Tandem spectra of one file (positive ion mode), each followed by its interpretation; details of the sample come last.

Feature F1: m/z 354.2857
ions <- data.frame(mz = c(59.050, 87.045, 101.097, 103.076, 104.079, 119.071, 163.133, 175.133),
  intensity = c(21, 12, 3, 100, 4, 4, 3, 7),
  annotation = c("C3H7O+", "C4H7O2+", NA, "C5H11O2+", NA, NA, NA, "C9H19O3+"))
Interpretation: Ion C17H40NO6+, likely [M+NH4]+ of C17H36O6; structure open. Class: Organooxygen compounds. Confidence 0.95. Retention time: 0.0 min.
Structure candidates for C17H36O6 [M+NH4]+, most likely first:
  CCCCOCCOCCOCOCCOCCOCCCC: 42%
  something else: 58%

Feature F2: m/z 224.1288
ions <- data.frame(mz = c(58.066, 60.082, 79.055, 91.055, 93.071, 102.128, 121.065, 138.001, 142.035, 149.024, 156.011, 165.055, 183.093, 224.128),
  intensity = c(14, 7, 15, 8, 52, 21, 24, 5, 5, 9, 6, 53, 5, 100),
  annotation = c("C3H8N+", "C3H10N+", "C6H7+", "C7H7+", "C7H9+", NA, "C8H9O+", NA, NA, NA, NA, "C9H9O3+ (loss of C3H9N)", NA, "C12H18NO3+ (precursor)"))
Interpretation: Ion formula C12H18NO3+; adduct and structure open. Confidence 1.00. Retention time: 0.2 min.

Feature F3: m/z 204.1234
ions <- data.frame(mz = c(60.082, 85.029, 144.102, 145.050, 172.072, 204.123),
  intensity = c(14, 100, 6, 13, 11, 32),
  annotation = c("C3H10N+ protonated trimethylamine", "C4H5O2+ acylcarnitine marker", "C7H14NO2+ (loss of C2H4O2)", "C6H9O4+ (loss of C3H9N)", NA, "C9H18NO4+ (precursor)"))
Interpretation: [M]+, C9H18NO4, C(C)(=O)OC(CC(=O)O)C[N+](C)(C)C, Acetylcarnitine [level 2]. Compound class: Fatty Acyls. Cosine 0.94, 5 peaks. Retention time: 1.7 min.

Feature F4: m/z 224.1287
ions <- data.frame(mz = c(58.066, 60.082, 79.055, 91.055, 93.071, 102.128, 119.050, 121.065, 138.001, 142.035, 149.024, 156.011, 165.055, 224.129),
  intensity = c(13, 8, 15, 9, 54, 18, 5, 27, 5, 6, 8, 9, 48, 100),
  annotation = c("C3H8N+", "C3H10N+", "C6H7+", "C7H7+", "C7H9+", NA, "C8H7O+", "C8H9O+", NA, NA, NA, NA, "C9H9O3+ (loss of C3H9N)", "C12H18NO3+ (precursor)"))
Interpretation: Ion formula C12H18NO3+; adduct and structure open. Confidence 1.00. Retention time: 0.9 min.

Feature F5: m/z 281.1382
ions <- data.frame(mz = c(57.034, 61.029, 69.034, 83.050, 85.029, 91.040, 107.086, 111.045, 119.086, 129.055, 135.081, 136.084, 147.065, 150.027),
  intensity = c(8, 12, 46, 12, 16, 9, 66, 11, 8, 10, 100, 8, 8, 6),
  annotation = c("C3H5O+", "C2H5O2+", "C4H5O+", "C5H7O+", "C4H5O2+", "C3H7O3+", "C8H11+", "C6H7O2+", "C9H11+", "C6H9O3+", "C9H11O+", NA, "C6H11O4+", NA))
Interpretation: Ion formula C15H21O5+; adduct and structure open. Confidence 1.00. Retention time: 2.2 min.
Structure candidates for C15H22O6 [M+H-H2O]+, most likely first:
  Cc1ccc(C2OC(CO)C(O)C(C(O)CO)O2)cc1C: 27%
  Cc1ccc(C2OCC(O)C(C(O)C(O)CO)O2)cc1C: 9%
  Cc1ccc(C2OCC(O)C(C(O)C(O)CO)O2)c(C)c1: 7%
  something else: 57%

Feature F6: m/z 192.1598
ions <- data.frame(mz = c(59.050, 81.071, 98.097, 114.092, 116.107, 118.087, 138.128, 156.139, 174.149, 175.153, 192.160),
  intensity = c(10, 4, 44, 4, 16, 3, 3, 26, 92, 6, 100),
  annotation = c("C3H7O+", "C6H9+", "C6H12N+ (loss of C3H10O3)", "C6H12NO+ (loss of C3H10O2)", "C6H14NO+ (loss of C3H8O2)", NA, "C9H16N+ (loss of 3 H2O)", "C9H18NO+ (loss of 2 H2O)", "C9H20NO2+ (loss of H2O)", NA, "C9H22NO3+ (precursor)"))
Interpretation: [M+H]+ of Triisopropanolamine (C9H21NO3); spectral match. CC(O)CN(CC(C)O)CC(C)O. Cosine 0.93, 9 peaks. Retention time: 1.6 min.

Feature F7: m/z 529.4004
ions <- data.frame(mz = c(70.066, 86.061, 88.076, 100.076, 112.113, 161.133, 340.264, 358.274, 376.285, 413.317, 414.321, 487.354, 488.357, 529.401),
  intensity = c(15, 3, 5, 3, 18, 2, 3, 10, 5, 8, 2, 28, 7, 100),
  annotation = c("C4H8N+ pyrrolinium (proline/pyrrolidine immonium)", "C4H8NO+", "C4H10NO+", "C5H10NO+ methylene-morpholinium", "C7H14N+", "C12H17+", "C23H34NO+", "C23H36NO2+", "C23H38NO3+", "C26H41N2O2+", NA, "C29H47N2O4+ (loss of C3H6)", NA, "C32H53N2O4+ (precursor)"))
Interpretation: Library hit: Rocuronium; C32H53N2O4; [M]+; C=CC[N+]1(C2CC3C4CCC5CC(O)C(N6CCOCC6)CC5(C)C4CCC3(C)C2OC(C)=O)CCCC1. Class: Steroids and steroid derivatives. Retention time: 1.6 min.

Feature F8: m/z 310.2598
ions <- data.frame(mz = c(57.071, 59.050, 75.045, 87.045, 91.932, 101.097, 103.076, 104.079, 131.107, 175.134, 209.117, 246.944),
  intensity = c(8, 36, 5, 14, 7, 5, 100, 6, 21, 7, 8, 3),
  annotation = c("C4H9+", "C3H7O+", "C3H7O2+", "C4H7O2+", NA, "C6H13O+", "C5H11O2+", NA, "C7H15O2+", NA, NA, NA))
Interpretation: Ion C15H36NO5+, likely [M+NH4]+ of C15H32O5; structure open. Class: Organooxygen compounds. Confidence 0.97. Retention time: 0.2 min.
Structure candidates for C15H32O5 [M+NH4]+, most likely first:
  CCCCOCCOCCOCOCCOCCCC (in silico): 19%
  something else: 81%

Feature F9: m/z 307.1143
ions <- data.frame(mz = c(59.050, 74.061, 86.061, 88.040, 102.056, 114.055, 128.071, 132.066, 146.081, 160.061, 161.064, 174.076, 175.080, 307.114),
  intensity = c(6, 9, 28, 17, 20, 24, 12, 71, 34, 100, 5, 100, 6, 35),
  annotation = c("C3H7O+", "C3H8NO+", "C4H8NO+", "C3H6NO2+", "C4H8NO2+", "C5H8NO2+", "C6H10NO2+", "C5H10NO3+", "C6H12NO3+", "C6H10NO4+", NA, "C7H12NO4+", NA, "C11H19N2O8+ (precursor)"))
Interpretation: Ion C11H19N2O8+, likely [M+H]+ of C11H18N2O8; structure open. Class: Carboxylic acids and derivatives. Confidence 1.00. Retention time: 1.5 min.
Structure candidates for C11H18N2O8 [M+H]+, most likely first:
  CC(C(=O)O)N(CCN(CC(=O)O)CC(=O)O)CC(=O)O: 14%
  COC(=O)CN(CCN(CC(=O)O)CC(=O)O)CC(=O)O (in silico): 4%
  CC(CN(CC(=O)O)CC(=O)O)N(CC(=O)O)CC(=O)O: 3%
  something else: 79%

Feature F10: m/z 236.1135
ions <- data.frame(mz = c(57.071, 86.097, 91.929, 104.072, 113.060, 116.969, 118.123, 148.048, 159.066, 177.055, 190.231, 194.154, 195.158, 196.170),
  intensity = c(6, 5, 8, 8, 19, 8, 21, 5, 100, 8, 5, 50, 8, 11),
  annotation = c("C4H9+", NA, NA, NA, "C6H9O2+", NA, NA, NA, "C7H11O4+ (loss of C2H7NO2)", NA, NA, NA, NA, NA))
Interpretation: Ion formula C9H18NO6+; adduct and structure open. Confidence 0.98. Retention time: 1.0 min.

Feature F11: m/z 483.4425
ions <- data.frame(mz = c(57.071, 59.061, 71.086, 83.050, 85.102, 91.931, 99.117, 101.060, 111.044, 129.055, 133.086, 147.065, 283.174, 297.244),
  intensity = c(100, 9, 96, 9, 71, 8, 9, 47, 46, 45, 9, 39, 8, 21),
  annotation = c("C4H9+", NA, "C5H11+", "C5H7O+", "C6H13+", NA, "C7H15+", "C5H9O2+", "C6H7O2+", "C6H9O3+", NA, "C6H11O4+", NA, "C18H33O3+"))
Interpretation: Ion C30H59O4+, likely [M+H]+ of C30H58O4; structure open. Class: Fatty Acyls. Confidence 0.98. Retention time: 0.6 min.
Structure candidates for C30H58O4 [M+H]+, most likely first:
  bis(10-methylundecyl) hexanedioate, CC(C)CCCCCCCCCOC(=O)CCCCC(=O)OCCCCCCCCCC(C)C: 24%
  didodecyl hexanedioate, CCCCCCCCCCCCOC(=O)CCCCC(=O)OCCCCCCCCCCCC: 9%
  bis(2-ethyldecyl) hexanedioate, CCCCCCCCC(CC)COC(=O)CCCCC(=O)OCC(CC)CCCCCCCC: 5%
  bis(2-butyloctyl) hexanedioate, CCCCCCC(CCCC)COC(=O)CCCCC(=O)OCC(CCCC)CCCCCC: 4%
  something else: 58%

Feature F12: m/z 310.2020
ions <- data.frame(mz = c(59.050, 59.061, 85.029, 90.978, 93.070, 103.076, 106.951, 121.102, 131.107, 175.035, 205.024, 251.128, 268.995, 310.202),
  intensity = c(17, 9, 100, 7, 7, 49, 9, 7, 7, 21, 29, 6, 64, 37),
  annotation = c("C3H7O+", NA, "C4H5O2+", NA, "C7H9+", "C5H11O2+", NA, "C9H13+", "C7H15O2+", NA, NA, "C14H19O4+ (loss of C3H9N)", NA, "C17H28NO4+ (precursor)"))
Interpretation: acylcarnitine; CAR 10:3; C17H27NO4; [M+H]+. The chain is known only by its carbons and double bonds. Retention time: 1.8 min.

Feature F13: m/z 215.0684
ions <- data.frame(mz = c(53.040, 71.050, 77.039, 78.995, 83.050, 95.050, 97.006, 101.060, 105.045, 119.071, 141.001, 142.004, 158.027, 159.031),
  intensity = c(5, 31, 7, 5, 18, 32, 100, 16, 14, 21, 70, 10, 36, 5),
  annotation = c("C4H5+", "C4H7O+", "C6H5+", NA, "C5H7O+", "C6H7O+", "CH6O3P+", "C5H9O2+", NA, "C5H11O3+ (loss of CH5O3P)", NA, NA, NA, NA))
Interpretation: Ion C6H16O6P+, likely [M+H]+ of C6H15O6P; structure open. Class: Organic phosphonic acids and derivatives. Confidence 0.98. Retention time: 1.5 min.
Structure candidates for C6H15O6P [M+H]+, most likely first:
  CP(=O)(O)OCC(CO)(CO)CO (in silico): 19%
  CC(O)(CO)C(O)COP(C)(=O)O: 3%
  something else: 78%

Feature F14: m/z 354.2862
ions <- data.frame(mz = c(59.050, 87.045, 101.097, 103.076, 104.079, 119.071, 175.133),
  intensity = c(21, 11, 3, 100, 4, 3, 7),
  annotation = c("C3H7O+", "C4H7O2+", NA, "C5H11O2+", NA, NA, "C9H19O3+"))
Interpretation: Ion C17H40NO6+, likely [M+NH4]+ of C17H36O6; structure open. Class: Organooxygen compounds. Confidence 0.95. Retention time: 0.4 min.
Structure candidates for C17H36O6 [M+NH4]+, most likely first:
  CCCCOCCOCCOCOCCOCCOCCCC: 42%
  something else: 58%

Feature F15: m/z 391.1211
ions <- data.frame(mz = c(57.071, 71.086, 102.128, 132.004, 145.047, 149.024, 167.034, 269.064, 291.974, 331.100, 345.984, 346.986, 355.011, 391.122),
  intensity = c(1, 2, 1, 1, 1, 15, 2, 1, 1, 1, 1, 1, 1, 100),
  annotation = c("C4H9+", "C5H11+", NA, NA, "C4H10NaO4+", "C8H5O3+", "C8H7O4+", "C10H14NaO7+", NA, "C12H20NaO9+ (loss of C2H4O2)", NA, NA, NA, "C14H24NaO11+ (precursor)"))
Interpretation: Ion C14H24NaO11+, likely [M+Na]+ of C14H24O11; structure open. This ion alone may not settle the call. Confidence 0.92. Retention time: 1.6 min.

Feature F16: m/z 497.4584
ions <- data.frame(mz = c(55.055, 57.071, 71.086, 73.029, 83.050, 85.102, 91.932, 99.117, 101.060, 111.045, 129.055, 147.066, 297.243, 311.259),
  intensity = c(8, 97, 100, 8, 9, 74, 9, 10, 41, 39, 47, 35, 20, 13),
  annotation = c("C4H7+", "C4H9+", "C5H11+", "C3H5O2+", "C5H7O+", "C6H13+", NA, "C7H15+", "C5H9O2+", "C6H7O2+", "C6H9O3+", "C6H11O4+", "C18H33O3+", "C19H35O3+"))
Interpretation: Ion formula C31H61O4+; adduct and structure open. Class: Fatty Acyls. Confidence 0.99. Retention time: 0.9 min.

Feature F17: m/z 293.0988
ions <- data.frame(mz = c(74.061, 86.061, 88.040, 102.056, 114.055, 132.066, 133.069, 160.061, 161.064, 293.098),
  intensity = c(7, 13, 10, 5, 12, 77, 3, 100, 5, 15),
  annotation = c("C3H8NO+", "C4H8NO+", "C3H6NO2+", "C4H8NO2+", "C5H8NO2+", "C5H10NO3+", NA, "C6H10NO4+", NA, "C10H17N2O8+ (precursor)"))
Interpretation: EDTA, C10H16N2O8, [M+H]+, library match (level 2). SMILES O=C(O)CN(CCN(CC(=O)O)CC(=O)O)CC(=O)O. (Organic acids and derivatives > Carboxylic acids and derivatives). Retention time: 1.5 min.

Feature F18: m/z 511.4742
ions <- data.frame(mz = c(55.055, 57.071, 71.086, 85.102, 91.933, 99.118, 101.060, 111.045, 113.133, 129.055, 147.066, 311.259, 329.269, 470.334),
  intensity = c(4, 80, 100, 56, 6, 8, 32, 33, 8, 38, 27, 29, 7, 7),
  annotation = c("C4H7+", "C4H9+", "C5H11+", "C6H13+", NA, "C7H15+", "C5H9O2+", "C6H7O2+", "C8H17+", "C6H9O3+", "C6H11O4+", "C19H35O3+", "C19H37O4+", NA))
Interpretation: Ion formula C32H63O4+; adduct and structure open. Class: Fatty Acyls. Confidence 0.99. Retention time: 0.9 min.

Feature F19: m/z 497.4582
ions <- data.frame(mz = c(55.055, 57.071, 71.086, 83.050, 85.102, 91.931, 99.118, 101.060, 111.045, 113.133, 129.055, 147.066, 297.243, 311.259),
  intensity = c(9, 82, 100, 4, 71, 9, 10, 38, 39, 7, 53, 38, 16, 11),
  annotation = c("C4H7+", "C4H9+", "C5H11+", "C5H7O+", "C6H13+", NA, "C7H15+", "C5H9O2+", "C6H7O2+", "C8H17+", "C6H9O3+", "C6H11O4+", "C18H33O3+", "C19H35O3+"))
Interpretation: Ion formula C31H61O4+; adduct and structure open. Class: Fatty Acyls. Confidence 0.99. Retention time: 0.3 min.

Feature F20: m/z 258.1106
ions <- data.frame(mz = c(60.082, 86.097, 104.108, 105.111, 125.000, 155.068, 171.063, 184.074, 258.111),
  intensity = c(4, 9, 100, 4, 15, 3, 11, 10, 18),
  annotation = c("C3H10N+", "C5H12N+", "C5H14NO+", NA, "C2H6O4P+", NA, NA, NA, "C8H21NO6P+ (precursor)"))
Interpretation: [M]+, C8H21NO6P, C[N+](C)(C)CCOP(=O)(O)OCC(O)CO, Glycero-3-phosphocholine [level 2]. Class: Lipids and lipid-like molecules / Glycerophospholipids. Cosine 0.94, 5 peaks. Retention time: 1.6 min.

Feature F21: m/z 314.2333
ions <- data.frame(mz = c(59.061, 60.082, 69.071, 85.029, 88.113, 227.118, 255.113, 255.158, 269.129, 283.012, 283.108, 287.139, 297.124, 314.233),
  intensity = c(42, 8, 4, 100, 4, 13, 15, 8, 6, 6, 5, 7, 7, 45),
  annotation = c(NA, "C3H10N+", NA, "C4H5O2+", "C5H14N+", NA, NA, NA, NA, NA, NA, NA, NA, "C17H32NO4+ (precursor)"))
Interpretation: acylcarnitine; CAR 10:1; C17H31NO4; [M+H]+. Double-bond position and branching are not determined. Retention time: 1.9 min.

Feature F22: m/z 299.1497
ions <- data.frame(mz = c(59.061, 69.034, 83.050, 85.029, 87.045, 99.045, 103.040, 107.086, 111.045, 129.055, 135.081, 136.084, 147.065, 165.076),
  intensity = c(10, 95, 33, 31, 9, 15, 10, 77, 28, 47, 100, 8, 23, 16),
  annotation = c(NA, "C4H5O+", "C5H7O+", "C4H5O2+", "C4H7O2+", "C5H7O2+", "C4H7O3+", "C8H11+", "C6H7O2+", "C6H9O3+", "C9H11O+", NA, "C6H11O4+", "C6H13O5+"))
Interpretation: Ion C15H23O6+, likely [M+H]+ of C15H22O6; structure open. Confidence 0.98. Retention time: 1.9 min.
Structure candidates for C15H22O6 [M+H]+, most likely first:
  Cc1ccc(C2OCC(O)C(C(O)C(O)CO)O2)cc1C: 14%
  Cc1ccc(C2OC(CO)C(O)C(C(O)CO)O2)cc1C: 11%
  Cc1ccc(C2OCC(O)C(C(O)C(O)CO)O2)c(C)c1: 5%
  something else: 70%

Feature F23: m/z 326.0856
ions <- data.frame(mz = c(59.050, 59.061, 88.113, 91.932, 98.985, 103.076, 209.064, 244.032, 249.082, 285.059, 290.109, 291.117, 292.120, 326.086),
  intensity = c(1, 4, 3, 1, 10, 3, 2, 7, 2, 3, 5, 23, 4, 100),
  annotation = c(NA, "C2H7N2+", NA, NA, NA, NA, NA, "C14H8ClFN+ (loss of C4H6N2)", "C16H10FN2+ (loss of C2H4ClN)", "C16H11ClFN2+ (loss of C2H3N)", "C18H13FN3+ (loss of HCl)", "C18H14FN3+•", NA, "C18H14ClFN3+ (precursor)"))
Interpretation: Best structure, with high confidence: Midazolam, Cc1ncc2n1-c1ccc(Cl)cc1C(c1ccccc1F)=NC2 (C18H13ClFN3, [M+H]+). Class: Benzodiazepines. Confidence 0.93. Retention time: 2.0 min.
Structure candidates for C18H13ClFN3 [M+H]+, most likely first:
  Midazolam, Cc1ncc2n1-c1ccc(Cl)cc1C(c1ccccc1F)=NC2: 93%
  something else: 7%

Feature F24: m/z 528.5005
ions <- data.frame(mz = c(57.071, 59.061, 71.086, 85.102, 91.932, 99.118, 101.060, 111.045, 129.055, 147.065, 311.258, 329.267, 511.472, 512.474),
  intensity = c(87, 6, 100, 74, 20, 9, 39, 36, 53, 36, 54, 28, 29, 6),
  annotation = c("C4H9+", NA, "C5H11+", "C6H13+", NA, "C7H15+", "C5H9O2+", "C6H7O2+", "C6H9O3+", "C6H11O4+", NA, NA, "C32H63O4+ (loss of NH3)", NA))
Interpretation: Ion C32H66NO4+, likely [M+NH4]+ of C32H62O4; structure open. Class: Fatty Acyls. Confidence 0.99. Retention time: 0.2 min.
Structure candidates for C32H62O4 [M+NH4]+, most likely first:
  bis(11-methyldodecyl) hexanedioate, CC(C)CCCCCCCCCCOC(=O)CCCCC(=O)OCCCCCCCCCCC(C)C: 23%
  ditridecyl hexanedioate, CCCCCCCCCCCCCOC(=O)CCCCC(=O)OCCCCCCCCCCCCC: 6%
  bis(3-butylnonyl) hexanedioate, CCCCCCC(CCCC)CCOC(=O)CCCCC(=O)OCCC(CCCC)CCCCCC: 5%
  something else: 66%

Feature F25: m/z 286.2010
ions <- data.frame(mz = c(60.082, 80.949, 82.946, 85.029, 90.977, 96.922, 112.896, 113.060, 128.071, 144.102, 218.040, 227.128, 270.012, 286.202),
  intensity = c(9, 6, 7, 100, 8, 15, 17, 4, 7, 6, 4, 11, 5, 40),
  annotation = c("C3H10N+", NA, NA, "C4H5O2+", NA, NA, NA, "C6H9O2+", "C6H10NO2+", "C7H14NO2+", NA, "C12H19O4+ (loss of C3H9N)", NA, "C15H28NO4+ (precursor)"))
Interpretation: [M+H]+ of CAR 8:1, C15H27NO4 (rule-based lipid annotation). The chain is known only by its carbons and double bonds. Retention time: 1.7 min.

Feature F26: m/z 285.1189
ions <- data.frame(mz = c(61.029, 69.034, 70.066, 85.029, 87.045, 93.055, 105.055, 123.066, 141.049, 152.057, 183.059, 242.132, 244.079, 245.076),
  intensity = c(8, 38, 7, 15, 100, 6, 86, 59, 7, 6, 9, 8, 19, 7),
  annotation = c("C2H5O2+", "C4H5O+", NA, "C4H5O2+", "C4H7O2+", "C3H9O3+", "C4H9O3+", "C4H11O4+", NA, NA, NA, NA, NA, NA))
Interpretation: Ion C10H21O9+, likely [M+H]+ of C10H20O9; structure open. Confidence 0.97. Retention time: 1.6 min.
Structure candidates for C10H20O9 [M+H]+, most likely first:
  1-o-beta-d-mannopyranosyl-d-erythritol, OCC(O)C(O)COC1OC(CO)C(O)C(O)C1O: 18%
  OCC(O)C(CO)OC1OC(CO)C(O)C(O)C1O: 7%
  OCC1OC(OCC(O)(CO)CO)C(O)C(O)C1O: 5%
  something else: 70%

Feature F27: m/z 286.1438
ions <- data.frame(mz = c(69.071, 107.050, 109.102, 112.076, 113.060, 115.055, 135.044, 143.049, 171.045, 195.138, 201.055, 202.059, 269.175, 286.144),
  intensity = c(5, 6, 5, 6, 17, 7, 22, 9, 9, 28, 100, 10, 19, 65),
  annotation = c("C5H9+", NA, NA, "C6H10NO+", NA, "C9H7+", "C8H7O2+", "C10H7O+", "C11H7O2+", NA, "C12H9O3+ (loss of C5H11N)", NA, NA, "C17H20NO3+ (precursor)"))
Interpretation: Formula C17H19NO3, ion [M+H]+. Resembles Piperine (O=C(C=CC=Cc1ccc2c(c1)OCO2)N1CCCCC1) but not peak for peak; possibly an isomer. Class: Alkaloids and derivatives. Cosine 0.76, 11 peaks. Retention time: 2.2 min.

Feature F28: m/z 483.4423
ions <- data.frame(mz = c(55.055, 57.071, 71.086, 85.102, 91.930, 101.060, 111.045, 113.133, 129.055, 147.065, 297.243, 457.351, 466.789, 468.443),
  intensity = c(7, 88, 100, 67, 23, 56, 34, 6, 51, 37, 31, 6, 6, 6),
  annotation = c("C4H7+", "C4H9+", "C5H11+", "C6H13+", NA, "C5H9O2+", "C6H7O2+", "C8H17+", "C6H9O3+", "C6H11O4+", "C18H33O3+", NA, NA, NA))
Interpretation: Ion C30H59O4+, likely [M+H]+ of C30H58O4; structure open. Class: Fatty Acyls. Confidence 0.97. Retention time: 0.0 min.
Structure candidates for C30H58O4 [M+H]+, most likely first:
  bis(10-methylundecyl) hexanedioate, CC(C)CCCCCCCCCOC(=O)CCCCC(=O)OCCCCCCCCCC(C)C: 24%
  didodecyl hexanedioate, CCCCCCCCCCCCOC(=O)CCCCC(=O)OCCCCCCCCCCCC: 9%
  bis(2-ethyldecyl) hexanedioate, CCCCCCCCC(CC)COC(=O)CCCCC(=O)OCC(CC)CCCCCCCC: 5%
  bis(2-butyloctyl) hexanedioate, CCCCCCC(CCCC)COC(=O)CCCCC(=O)OCC(CCCC)CCCCCC: 4%
  something else: 58%

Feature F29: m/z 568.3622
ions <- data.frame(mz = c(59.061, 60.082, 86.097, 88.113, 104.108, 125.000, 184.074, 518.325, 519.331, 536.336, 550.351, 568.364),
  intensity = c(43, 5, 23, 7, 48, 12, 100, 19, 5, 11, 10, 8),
  annotation = c(NA, "C3H10N+", "C5H12N+", "C5H14N+", "C5H14NO+", "C2H6O4P+", NA, "C26H49NO7P+ (loss of CH6O2)", NA, "C26H51NO8P+ (loss of CH4O)", "C27H53NO8P+ (loss of H2O)", "C27H55NO9P+ (precursor)"))
Interpretation: Ion C27H55NO9P+, likely [M+H]+ of C27H54NO9P; structure open. Class: Glycerophospholipids. Confidence 0.99. Retention time: 2.0 min.
Structure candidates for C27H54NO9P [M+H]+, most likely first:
  COC(=O)CCCCCCCCCCCCCCCCC(=O)OCC(O)COP(=O)([O-])OCC[N+](C)(C)C (in silico): 14%
  something else: 86%

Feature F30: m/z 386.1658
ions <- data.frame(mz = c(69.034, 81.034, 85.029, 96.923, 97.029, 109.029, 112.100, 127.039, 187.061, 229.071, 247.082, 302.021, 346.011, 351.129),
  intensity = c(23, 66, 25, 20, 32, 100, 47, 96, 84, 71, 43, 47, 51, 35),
  annotation = c("C4H5O+", "C5H5O+", "C4H5O2+", NA, "C5H5O2+", "C6H5O2+", NA, "C6H7O3+", "C8H11O5+", NA, NA, NA, NA, "C14H23O10+ (loss of H2O + NH3)"))
Interpretation: Ion C14H28NO11+, likely [M+NH4]+ of C14H24O11; structure open. Confidence 0.96. Retention time: 1.6 min.
Structure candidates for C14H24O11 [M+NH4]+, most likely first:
  CC(=O)OCC1OC(OCC(O)C(O)CO)C(O)C(O)C1OC(C)=O: 14%
  something else: 86%

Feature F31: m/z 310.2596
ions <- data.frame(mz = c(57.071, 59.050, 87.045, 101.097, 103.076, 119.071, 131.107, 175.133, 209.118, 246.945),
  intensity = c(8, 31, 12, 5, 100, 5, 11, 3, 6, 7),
  annotation = c("C4H9+", "C3H7O+", "C4H7O2+", "C6H13O+", "C5H11O2+", "C5H11O3+", "C7H15O2+", NA, NA, NA))
Interpretation: Ion C15H36NO5+, likely [M+NH4]+ of C15H32O5; structure open. Class: Organooxygen compounds. Confidence 0.97. Retention time: 0.7 min.
Structure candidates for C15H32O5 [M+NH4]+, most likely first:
  CCCCOCCOCCOCOCCOCCCC (in silico): 19%
  something else: 81%

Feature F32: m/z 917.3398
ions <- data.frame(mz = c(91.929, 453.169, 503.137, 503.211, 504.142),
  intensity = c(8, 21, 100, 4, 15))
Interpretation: Not annotated. Retention time: 2.2 min.

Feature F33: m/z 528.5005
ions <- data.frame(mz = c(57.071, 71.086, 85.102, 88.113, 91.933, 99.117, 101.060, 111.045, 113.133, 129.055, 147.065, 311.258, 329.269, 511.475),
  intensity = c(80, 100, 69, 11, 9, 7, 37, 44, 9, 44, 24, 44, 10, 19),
  annotation = c("C4H9+", "C5H11+", "C6H13+", NA, NA, "C7H15+", "C5H9O2+", "C6H7O2+", "C8H17+", "C6H9O3+", "C6H11O4+", NA, "C19H37O4+", "C32H63O4+ (loss of NH3)"))
Interpretation: Ion formula C32H66NO4+; adduct and structure open. Class: Fatty Acyls. Confidence 1.00. Retention time: 0.6 min.

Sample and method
Organism: Homo sapiens
Instrument: Q-Exactive
Preparation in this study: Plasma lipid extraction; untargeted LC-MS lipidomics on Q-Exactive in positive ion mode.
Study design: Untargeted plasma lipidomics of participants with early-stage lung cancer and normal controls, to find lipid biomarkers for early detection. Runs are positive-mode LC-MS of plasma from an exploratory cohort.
Material: plasma
Method: positive mode LC-MS, Q-Exactive
Clinical group: early-stage lung cancer
Title: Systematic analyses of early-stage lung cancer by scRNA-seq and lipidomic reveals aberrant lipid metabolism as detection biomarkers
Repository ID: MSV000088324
